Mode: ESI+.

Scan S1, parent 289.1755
70.0651 100.00 = C4H8N+, 112.0756 3.25, 114.0551 3.06, 115.0865 14.37 = C5H11N2O+, 116.0705 15.55 = C5H10NO2+, 133.0970 3.20,
167.1064 3.15, 225.1595 4.29 = C12H21N2O2+ (CH2O2 + H2O lost), 226.1435 23.22 = C12H20NO3+ (CH5NO2 lost), 253.1546 7.72 = C13H21N2O3+ (2 H2O lost), 271.1286 3.25, 271.1653 6.15 = C13H23N2O4+ (H2O lost),
289.1756 40.60 = precursor
Assignment: Likely formula C13H24N2O5 ([M+H]+, ion C13H25N2O5+). Class: Carboxylic acids and derivatives. (p = 0.98). Elutes at 55 s.
Possible structures for C13H24N2O5 [M+H]+ (probability): 8-[(4-amino-1-carboxybutyl)amino]-8-oxooctanoic acid, NCCCC(NC(=O)CCCCCCC(=O)O)C(=O)O (in silico), p=0.12; other, p=0.88

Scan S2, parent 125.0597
55.0182 8.61 = C3H3O+ (C4H6O lost), 55.0545 9.63 = C4H7+ (C3H2O2 lost), 67.0543 4.22 = C5H7+ (C2H2O2 lost), 69.0336 56.35 = C4H5O+ (C3H4O lost), 69.0700 17.29 = C5H9+ (C2O2 lost), 79.0542 34.62 = C6H7+ (CH2O2 lost),
80.0495 5.39, 81.0699 27.59 = C6H9+ (CO2 lost), 82.0651 20.65, 83.0491 21.69 = C5H7O+ (C2H2O lost), 83.0855 8.83, 84.0808 5.96,
97.0648 100.00 = C6H9O+ (CO lost), 98.0681 4.65, 98.0964 12.35, 107.0491 4.12 = C7H7O+ (H2O lost), 107.0855 24.71, 125.0596 53.76 = precursor
Assignment: The ion is C7H9O2+. (p = 1.00). Elutes at 48 s.

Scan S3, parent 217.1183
61.0398 38.84, 95.0855 21.36 = C7H11+, 97.0648 15.12 = C6H9O+, 99.0440 15.65 = C5H7O2+, 112.0756 23.13 = C6H10NO+, 138.0913 23.03 = C8H12NO+ (CH5NO3 lost),
139.0753 39.40 = C8H11O2+ (CH6N2O2 lost), 142.0862 12.09 = C7H12NO2+ (C2H5NO2 lost), 154.1225 13.15, 156.1018 50.05 = C8H14NO2+ (CH3NO2 lost), 157.0859 14.25 = C8H13O3+ (CH4N2O lost), 165.0909 11.93,
167.0814 13.04 = C8H11N2O2+ (CH6O2 lost), 172.1330 17.40, 181.0972 100.00 = C9H13N2O2+ (2 H2O lost), 183.1015 60.74, 199.1080 77.49 = C9H15N2O3+ (H2O lost), 217.1187 80.86 = precursor
Assignment: Likely formula C9H16N2O4 ([M+H]+, ion C9H17N2O4+). (p = 0.94). Elutes at 61 s.

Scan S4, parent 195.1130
70.0651 10.63 = C4H8N+, 84.0807 8.36 = C5H10N+, 89.0596 100.00, 93.0698 11.55 = C7H9+, 97.0396 9.97 = C4H5N2O+ (C6H10O lost), 107.0854 19.75 = C8H11+ (C2H4N2O2 lost),
109.0647 8.78 = C7H9O+ (C3H6N2O lost), 121.1010 9.21 = C9H13+ (CH2N2O2 lost), 133.0858 27.64, 134.0964 14.65 = C9H12N+ (CH3NO2 lost), 135.0803 48.24 = C9H11O+ (CH4N2O lost), 149.0961 22.83,
150.0907 8.60 = C9H12NO+ (CH3NO lost), 152.1068 66.94 = C9H14NO+ (HNCO lost), 177.0900 9.28, 177.1020 26.32 = C10H13N2O+ (H2O lost), 178.0860 8.12 = C10H12NO2+ (NH3 lost), 195.1138 64.31 = precursor
Assignment: The ion is C10H15N2O2+. (p = 0.96). Elutes at 64 s.

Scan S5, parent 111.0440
53.0389 3.23, 55.0181 10.40 = C3H3O+ (C3H4O lost), 55.0545 98.88 = C4H7+ (C2O2 lost), 67.0543 6.27 = C5H7+ (CO2 lost), 83.0490 100.00 = C5H7O+ (CO lost), 88.0042 4.11,
111.0440 19.74 = precursor
Assignment: The ion is C6H7O2+. (p = 1.00). Elutes at 44 s.

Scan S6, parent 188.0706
61.0399 9.80, 67.0543 13.24 = C5H7+, 81.0698 8.87, 83.0855 6.66, 85.0647 5.45, 98.0964 8.47,
111.0440 5.48 = C6H7O2+ (C5H3N lost), 118.0650 12.89 = C8H8N+ (C3H2O2 lost), 126.0913 33.45, 127.0947 5.56, 128.0705 27.93, 141.0909 6.16,
144.0808 18.35 = C10H10N+ (CO2 lost), 144.1015 5.55, 146.0599 100.00 = C9H8NO+ (C2H2O lost), 147.0634 6.01, 170.0598 5.56 = C11H8NO+ (H2O lost), 188.0705 46.51 = precursor
Assignment: The ion is C11H10NO2+. (p = 0.99). Elutes at 47 s.

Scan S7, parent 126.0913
55.0545 16.20 = C4H7+ (C3H5NO lost), 69.0336 35.67 = C4H5O+ (C3H7N lost), 69.0699 11.21 = C5H9+ (C2H3NO lost), 79.0542 27.81 = C6H7+ (CH5NO lost), 81.0335 11.43 = C5H5O+ (C2H7N lost), 81.0699 91.65 = C6H9+ (CH3NO lost),
82.0651 64.55 = C5H8N+ (C2H4O lost), 83.0491 21.83 = C5H7O+ (C2H5N lost), 83.0854 23.95 = C6H11+ (HNCO lost), 84.0807 26.12 = C5H10N+ (C2H2O lost), 85.0283 20.03, 85.0647 12.59 = C5H9O+ (C2H3N lost),
97.0648 47.71 = C6H9O+ (CH3N lost), 98.0964 46.07 = C6H12N+ (CO lost), 107.0855 13.67, 109.0284 19.63, 109.0648 19.57 = C7H9O+ (NH3 lost), 126.0913 100.00 = precursor
Assignment: The ion is C7H12NO+. (p = 1.00). Elutes at 47 s.

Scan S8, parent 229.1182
61.0398 59.47, 72.0808 46.24 = C4H10N+, 84.0443 41.70 = C4H6NO+, 86.0963 12.41 = C5H12N+, 105.0699 5.14 = C8H9+, 116.0705 20.91 = C5H10NO2+,
118.0861 46.31 = C5H12NO2+, 123.0803 8.62 = C8H11O+, 125.0596 17.25 = C7H9O2+, 133.0647 8.59 = C9H9O+ (CH8N2O3 lost), 138.0913 5.37 = C8H12NO+ (C2H5NO3 lost), 150.0911 9.30 = C9H12NO+ (CH5NO3 lost),
151.0752 60.11 = C9H11O2+ (CH6N2O2 lost), 168.1015 10.77 = C9H14NO2+ (CH3NO2 lost), 169.0857 100.00 = C9H13O3+ (CH4N2O lost), 183.1127 77.10 = C9H15N2O2+ (CH2O2 lost), 211.1085 4.94 = C10H15N2O3+ (H2O lost), 229.1187 21.06 = precursor
Assignment: The ion is C10H17N2O4+. Class: Carboxylic acids and derivatives. (p = 1.00). Elutes at 55 s.

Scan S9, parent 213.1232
61.0398 27.56, 84.0807 15.71 = C5H10N+, 85.0647 68.36 = C5H9O+, 93.0698 9.93 = C7H9+, 95.0490 9.85 = C6H7O+, 107.0854 19.95 = C8H11+,
108.0808 7.01 = C7H10N+, 109.0647 15.21 = C7H9O+, 134.0963 15.06 = C9H12N+ (CH5NO3 lost), 135.0803 22.35 = C9H11O+ (CH6N2O2 lost), 152.0710 5.59 = C8H10NO2+ (C2H7NO lost), 152.1068 100.00 = C9H14NO+ (CH3NO2 lost),
153.0908 53.61 = C9H13O2+ (CH4N2O lost), 178.0859 6.26 = C10H12NO2+ (H2O + NH3 lost), 195.0767 7.53, 195.1138 11.44, 196.0963 7.13 = C10H14NO3+ (NH3 lost), 213.1243 16.41 = precursor
Assignment: The ion is C10H17N2O3+. (p = 1.00). Elutes at 43 s.

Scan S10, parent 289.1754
61.0399 6.74, 70.0652 100.00 = C4H8N+, 85.0647 10.35 = C5H9O+, 112.0756 6.17 = C6H10NO+, 114.0550 8.36 = C5H8NO2+, 115.0865 52.39 = C5H11N2O+,
116.0705 22.69 = C5H10NO2+, 121.9661 8.56, 151.0752 5.58 = C9H11O2+, 167.1065 14.22 = C10H15O2+, 169.0858 10.97 = C9H13O3+, 225.1595 6.52 = C12H21N2O2+ (CH2O2 + H2O lost),
226.1436 19.63 = C12H20NO3+ (CH5NO2 lost), 229.1205 5.62, 253.1544 31.15 = C13H21N2O3+ (2 H2O lost), 271.1654 9.48 = C13H23N2O4+ (H2O lost), 272.1485 5.98 = C13H22NO5+ (NH3 lost), 289.1758 49.90 = precursor
Assignment: Likely formula C13H24N2O5 ([M+H]+, ion C13H25N2O5+). Class: Carboxylic acids and derivatives. (p = 0.99). Elutes at 44 s.
Possible structures for C13H24N2O5 [M+H]+ (probability): 8-[(4-amino-1-carboxybutyl)amino]-8-oxooctanoic acid, NCCCC(NC(=O)CCCCCCC(=O)O)C(=O)O (in silico), p=0.12; other, p=0.88

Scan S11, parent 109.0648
53.0389 5.95 = C4H5+ (C3H4O lost), 55.0545 2.91 = C4H7+ (C3H2O lost), 67.0543 37.77 = C5H7+ (C2H2O lost), 69.0700 2.80, 77.9986 5.33, 79.0542 31.20 = C6H7+ (CH2O lost),
80.0495 2.82, 81.0335 8.39 = C5H5O+ (C2H4 lost), 81.0699 68.90 = C6H9+ (CO lost), 82.0652 5.76, 82.0730 3.31, 83.0603 4.47,
86.0063 5.90, 87.0040 61.96, 91.0541 4.93 = C7H7+ (H2O lost), 93.0448 3.80, 96.0093 7.85, 109.0648 100.00 = precursor
Assignment: The ion is C7H9O+. (p = 1.00). Elutes at 65 s.

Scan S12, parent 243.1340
61.0398 42.06, 70.0652 28.46 = C4H8N+, 83.0491 24.28 = C5H7O+, 95.0491 60.47 = C6H7O+, 97.0647 22.61 = C6H9O+, 99.0440 25.33 = C5H7O2+,
101.0597 38.29 = C5H9O2+, 109.0648 24.40 = C7H9O+, 123.0803 34.94 = C8H11O+, 125.0597 68.68 = C7H9O2+, 139.0753 22.08 = C8H11O2+, 165.0909 76.34 = C10H13O2+ (CH6N2O2 lost),
178.0860 34.73 = C10H12NO2+ (CH7NO2 lost), 182.1170 20.29 = C10H16NO2+ (CH3NO2 lost), 183.1008 100.00 = C10H15O3+ (CH4N2O lost), 198.1122 26.60 = C10H16NO3+ (CH3NO lost), 224.0910 38.50, 243.1340 45.91 = precursor
Assignment: Likely formula C11H18N2O4 ([M+H]+, ion C11H19N2O4+). (p = 0.82). Elutes at 62 s.

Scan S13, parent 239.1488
89.0596 100.00 = C4H9O2+, 101.0597 3.33, 111.0440 4.48 = C6H7O2+, 119.0855 3.77, 129.0545 4.59 = C6H9O3+, 133.0858 43.99 = C6H13O3+,
136.1120 5.50, 151.0964 3.54, 177.1121 4.72 = C8H17O4+ (C2H6O2 lost), 203.0914 10.11, 239.1492 11.55 = precursor
Assignment: The ion is C10H23O6+. Class: Organooxygen compounds. May be an in-source fragment. (p = 1.00). Elutes at 49 s.

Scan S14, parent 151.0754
55.0181 12.66 = C3H3O+ (C6H8O lost), 67.0543 15.48 = C5H7+ (C4H4O2 lost), 79.0542 14.38 = C6H7+ (C3H4O2 lost), 81.0335 21.11 = C5H5O+ (C4H6O lost), 81.0698 21.02 = C6H9+ (C3H2O2 lost), 89.0596 36.52,
91.0542 32.81 = C7H7+ (C2H4O2 lost), 93.0698 15.04 = C7H9+ (C2H2O2 lost), 95.0491 18.19 = C6H7O+ (C3H4O lost), 95.0854 71.24 = C7H11+ (C2O2 lost), 105.0698 79.25 = C8H9+ (CH2O2 lost), 107.0854 16.28 = C8H11+ (CO2 lost),
108.0807 15.70, 109.0648 25.22 = C7H9O+ (C2H2O lost), 123.0803 100.00 = C8H11O+ (CO lost), 133.0647 62.55 = C9H9O+ (H2O lost), 134.0963 15.61, 151.0754 63.57 = precursor
Assignment: The ion is C9H11O2+. (p = 1.00). Elutes at 48 s.

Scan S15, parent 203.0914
55.0545 12.74 = C4H7+, 57.0337 15.56 = C3H5O+, 83.0491 19.58 = C5H7O+, 86.0600 3.75, 101.0597 60.35 = C5H9O2+, 111.0440 100.00 = C6H7O2+ (C3H8O3 lost),
112.0473 3.07, 123.0804 5.32 = C8H11O+ (CH4O4 lost), 129.0545 51.66 = C6H9O3+ (C3H6O2 lost), 139.0751 3.93, 147.0651 12.84 = C6H11O4+ (C3H4O lost), 157.0857 4.75 = C8H13O3+ (CH2O2 lost),
203.0911 66.26 = precursor
Assignment: The ion is C9H15O5+. (p = 1.00). Elutes at 48 s.

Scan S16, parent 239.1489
89.0596 100.00 = C4H9O2+, 111.0440 3.15, 119.0855 6.68 = C9H11+, 133.0858 44.36 = C6H13O3+, 136.1120 9.70, 151.0964 3.63,
177.1121 4.98 = C8H17O4+ (C2H6O2 lost), 179.0681 3.53, 179.1186 4.06, 195.1230 3.44, 203.0918 6.64, 221.0938 4.55,
239.1494 11.86 = precursor
Assignment: The ion is C10H23O6+. Class: Organooxygen compounds. May be an in-source fragment. (p = 1.00). Elutes at 59 s.

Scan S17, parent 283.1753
89.0596 100.00 = C4H9O2+, 133.0858 46.51 = C6H13O3+, 177.1121 10.75 = C8H17O4+, 239.1488 10.87 = C10H23O6+ (C2H4O lost), 265.1184 8.67, 283.1747 9.30 = precursor
Assignment: C12H26O7, seen as [M+H]+. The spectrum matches Hexaethylene glycol, OCCOCCOCCOCCOCCOCCO (MSI level 2). (Organooxygen compounds). Elutes at 59 s.

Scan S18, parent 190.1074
61.0398 31.76, 82.0651 6.91 = C5H8N+, 86.0963 8.01 = C5H12N+, 100.0756 20.68 = C5H10NO+ (C3H6O3 lost), 101.0597 6.82 = C5H9O2+ (C3H7NO2 lost), 110.0600 8.61 = C6H8NO+ (C2H8O3 lost),
111.0440 17.13 = C6H7O2+ (C2H9NO2 lost), 121.9661 9.68, 128.0705 100.00 = C6H10NO2+ (C2H6O2 lost), 128.1067 9.48 = C7H14NO+ (CH2O3 lost), 129.0739 14.25, 132.1018 6.56 = C6H14NO2+ (C2H2O2 lost),
137.0596 17.64 = C8H9O2+ (2 H2O + NH3 lost), 139.0864 10.45, 147.0637 8.67, 155.0701 8.84 = C8H11O3+ (H2O + NH3 lost), 162.0547 12.46, 173.0808 18.47 = C8H13O4+ (NH3 lost)
Assignment: The ion is C8H16NO4+. (p = 0.98). Elutes at 41 s.

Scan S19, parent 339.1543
70.0652 10.46 = C4H8N+, 83.0491 4.36 = C5H7O+, 86.0600 3.94 = C4H8NO+, 87.0440 5.90 = C4H7O2+, 93.0698 4.70 = C7H9+, 95.0855 3.79 = C7H11+,
99.0440 4.02 = C5H7O2+, 101.0597 9.38 = C5H9O2+, 112.0868 4.24, 121.0395 38.11 = C6H5N2O+, 139.0501 25.63 = C6H7N2O2+, 201.1022 15.10 = C12H13N2O+,
236.1486 9.17, 279.1414 12.99, 294.1807 4.28, 321.1074 11.53, 321.1445 33.79 = C16H21N2O5+ (H2O lost), 339.1551 100.00 = precursor
Assignment: C16H23N2O6+ fits the precursor and fragments; [M+H]+ of C16H22N2O6. Structure not assigned. Elutes at 42 s.

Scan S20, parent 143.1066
55.0545 14.50 = C4H7+ (C4H8O2 lost), 57.0702 8.28 = C4H9+ (C4H6O2 lost), 69.0335 8.86 = C4H5O+ (C4H10O lost), 69.0699 4.63 = C5H9+ (C3H6O2 lost), 71.0492 100.00 = C4H7O+ (C4H8O lost), 73.0648 13.73 = C4H9O+ (C4H6O lost),
81.0698 7.39 = C6H9+ (C2H6O2 lost), 83.0491 14.33 = C5H7O+ (C3H8O lost), 83.0854 12.41 = C6H11+ (C2H4O2 lost), 85.0647 54.25 = C5H9O+ (C3H6O lost), 97.0647 7.76 = C6H9O+ (C2H6O lost), 97.1011 24.52 = C7H13+ (CH2O2 lost),
98.0600 7.59, 107.0854 53.03 = C8H11+ (2 H2O lost), 120.0234 4.57, 125.0233 4.86, 125.0960 50.10 = C8H13O+ (H2O lost), 143.1066 26.00 = precursor
Assignment: Likely formula C8H14O2 ([M+H]+, ion C8H15O2+). (p = 0.89). Elutes at 51 s.

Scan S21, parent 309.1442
70.0652 3.80 = C4H8N+, 83.0855 6.13 = C6H11+, 93.0699 7.03 = C7H9+, 95.0491 5.13 = C6H7O+, 99.0441 3.01 = C5H7O2+, 107.0855 4.81 = C8H11+,
111.0804 9.77 = C7H11O+, 120.0808 3.73 = C8H10N+, 121.0396 38.55 = C6H5N2O+, 135.0804 7.32 = C9H11O+, 137.0463 3.63, 139.0501 57.42 = C6H7N2O2+,
153.0909 10.53 = C9H13O2+, 166.0860 2.97 = C9H12NO2+, 245.0106 7.50, 291.1000 3.60, 291.1339 48.63 = C15H19N2O4+ (H2O lost), 309.1457 100.00 = precursor
Assignment: Best ion formula, uncertain: C15H21N2O5+. (p = 0.63). Elutes at 63 s.

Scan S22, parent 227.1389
56.0498 4.71 = C3H6N+, 61.0399 6.82, 84.0808 11.89 = C5H10N+, 85.0647 100.00 = C5H9O+, 100.1120 13.06 = C6H14N+, 107.0855 8.14 = C8H11+,
108.0808 6.23 = C7H10N+, 109.0648 7.69 = C7H9O+, 121.1011 6.61 = C9H13+, 123.0803 4.34 = C8H11O+, 125.0961 7.35 = C8H13O+, 127.0863 6.10 = C6H11N2O+,
131.0855 6.05 = C10H11+ (CH8N2O3 lost), 148.1118 4.29 = C10H14N+ (CH5NO3 lost), 149.0960 22.58 = C10H13O+ (CH6N2O2 lost), 166.1225 37.60 = C10H16NO+ (CH3NO2 lost), 167.1065 22.88 = C10H15O2+ (CH4N2O lost), 227.1372 9.95 = precursor
Assignment: Best ion formula, uncertain: C11H19N2O3+. (p = 0.84). Elutes at 66 s.

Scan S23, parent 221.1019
55.0545 16.35 = C4H7+, 57.0337 7.08 = C3H5O+, 83.0490 20.67 = C5H7O+, 91.0541 6.84 = C7H7+, 101.0597 100.00 = C5H9O2+, 111.0440 89.60 = C6H7O2+,
113.0596 3.94, 123.0803 5.69 = C8H11O+ (CH6O5 lost), 125.0596 5.29 = C7H9O2+ (C2H8O4 lost), 129.0545 80.42 = C6H9O3+ (C3H8O3 lost), 139.0752 4.72 = C8H11O2+ (CH6O4 lost), 147.0650 44.87 = C6H11O4+ (C3H6O2 lost),
167.0702 4.83 = C9H11O3+ (3 H2O lost), 181.0717 8.04, 185.0809 9.17 = C9H13O4+ (2 H2O lost), 187.0963 3.96, 203.0914 71.53 = C9H15O5+ (H2O lost), 204.0951 3.93
Assignment: The ion is C9H17O6+. (p = 1.00). Elutes at 45 s.

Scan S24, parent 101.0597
55.0545 100.00 = C4H7+ (CH2O2 lost), 56.0497 5.85, 59.0494 29.47 = C3H7O+ (C2H2O lost), 83.0491 26.66 = C5H7O+ (H2O lost), 85.0283 8.17 = C4H5O2+ (CH4 lost), 101.0597 43.70 = precursor
Assignment: The ion is C5H9O2+. May be an in-source fragment. (p = 1.00). Elutes at 49 s.

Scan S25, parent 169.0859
55.0545 16.32 = C4H7+, 81.0698 22.94 = C6H9+ (C3H4O3 lost), 83.0491 10.22 = C5H7O+ (C4H6O2 lost), 93.0698 8.03 = C7H9+ (C2H4O3 lost), 95.0854 38.06 = C7H11+ (C2H2O3 lost), 97.0647 19.34 = C6H9O+ (C3H4O2 lost),
101.0597 19.18 = C5H9O2+ (C4H4O lost), 105.0698 42.50 = C8H9+ (CH2O2 + H2O lost), 109.0647 33.28 = C7H9O+ (C2H4O2 lost), 123.0803 61.52 = C8H11O+ (CH2O2 lost), 125.0596 100.00 = C7H9O2+ (C2H4O lost), 126.0912 7.51,
133.0647 72.46 = C9H9O+ (2 H2O lost), 141.0546 7.48 = C7H9O3+ (C2H4 lost), 141.0909 12.67 = C8H13O2+ (CO lost), 150.0911 11.68, 151.0752 74.71 = C9H11O2+ (H2O lost), 169.0853 17.74 = precursor
Assignment: The ion is C9H13O3+. (p = 1.00). Elutes at 49 s.

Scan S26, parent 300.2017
89.0596 100.00 = C4H9O2+, 133.0858 53.03 = C6H13O3+, 177.1120 17.00, 195.1229 3.65, 239.1495 3.04, 283.1749 57.96 = C12H27O7+ (NH3 lost),
284.1781 3.89
Assignment: Hexaethylene glycol, OCCOCCOCCOCCOCCOCCO; C12H26O7, [M+NH4]+. No standard was run. Class: Organooxygen compounds. (p = 0.94). Elutes at 64 s.
Possible structures for C12H26O7 [M+NH4]+ (probability): Hexaethylene glycol, OCCOCCOCCOCCOCCOCCO, p=0.94; other, p=0.06

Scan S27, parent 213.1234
61.0398 24.34, 84.0807 39.84 = C5H10N+, 85.0647 64.06 = C5H9O+, 93.0698 17.33 = C7H9+, 95.0491 15.06 = C6H7O+, 95.0854 9.79 = C7H11+,
107.0855 27.42 = C8H11+, 109.0647 18.73 = C7H9O+, 134.0963 14.10 = C9H12N+ (CH5NO3 lost), 135.0804 35.86 = C9H11O+ (CH6N2O2 lost), 149.0960 9.67, 152.1069 100.00 = C9H14NO+ (CH3NO2 lost),
153.0910 58.35 = C9H13O2+ (CH4N2O lost), 170.1174 17.54 = C9H16NO2+ (HNCO lost), 175.0964 10.86, 195.1138 27.78, 196.0965 17.52 = C10H14NO3+ (NH3 lost), 213.1253 24.49 = precursor
Assignment: The ion is C10H17N2O3+. (p = 1.00). Elutes at 65 s.

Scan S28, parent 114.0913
55.0545 1.92 = C4H7+ (C2H5NO lost), 67.0543 11.07 = C5H7+ (CH5NO lost), 68.0496 19.51 = C4H6N+ (C2H6O lost), 69.0335 4.58 = C4H5O+ (C2H7N lost), 69.0699 43.95 = C5H9+ (CH3NO lost), 70.0651 21.64 = C4H8N+ (C2H4O lost),
72.0808 2.82 = C4H10N+ (C2H2O lost), 73.0647 6.84 = C4H9O+ (C2H3N lost), 79.0542 5.02 = C6H7+ (H2O + NH3 lost), 85.0647 2.23 = C5H9O+ (CH3N lost), 86.0600 6.66 = C4H8NO+ (C2H4 lost), 87.0440 3.37,
87.0553 3.85, 96.0443 3.92, 96.0807 3.79 = C6H10N+ (H2O lost), 97.0285 2.54, 97.0648 5.16 = C6H9O+ (NH3 lost), 114.0912 100.00 = precursor
Assignment: The ion is C6H12NO+. (p = 1.00). Elutes at 45 s.

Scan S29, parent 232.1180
61.0399 11.38, 72.0808 49.58 = C4H10N+, 85.0284 35.91 = C4H5O2+, 86.0600 100.00 = C4H8NO+, 86.0963 19.91 = C5H12N+, 97.0648 11.88 = C6H9O+,
98.0600 15.19 = C5H8NO+, 99.0440 8.50 = C5H7O2+, 100.0757 8.08 = C5H10NO+, 101.0597 6.52 = C5H9O2+, 111.0440 6.49 = C6H7O2+, 150.0912 7.60 = C9H12NO+ (CH6O4 lost),
171.0907 10.25, 173.0808 8.12 = C8H13O4+ (C2H5NO lost), 178.0861 12.01 = C10H12NO2+ (3 H2O lost), 186.1124 13.44 = C9H16NO3+ (CH2O2 lost), 196.0966 7.67 = C10H14NO3+ (2 H2O lost), 214.1072 10.13 = C10H16NO4+ (H2O lost)
Assignment: Likely formula C10H17NO5 ([M+H]+, ion C10H18NO5+). (p = 0.84). Elutes at 47 s.

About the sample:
Source given for the study: built environment
Mass spectrometer: Q Exactive
Study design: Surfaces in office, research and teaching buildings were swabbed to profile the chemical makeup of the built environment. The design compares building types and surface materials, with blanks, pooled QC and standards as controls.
Sample: extract: 50% ethanol; setting: research building; method: C18 positive ESI Q Exactive Plus; material: metal surface swab; surface location: door_handle_lab
Dataset: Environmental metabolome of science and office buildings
Tags: built environment
MassIVE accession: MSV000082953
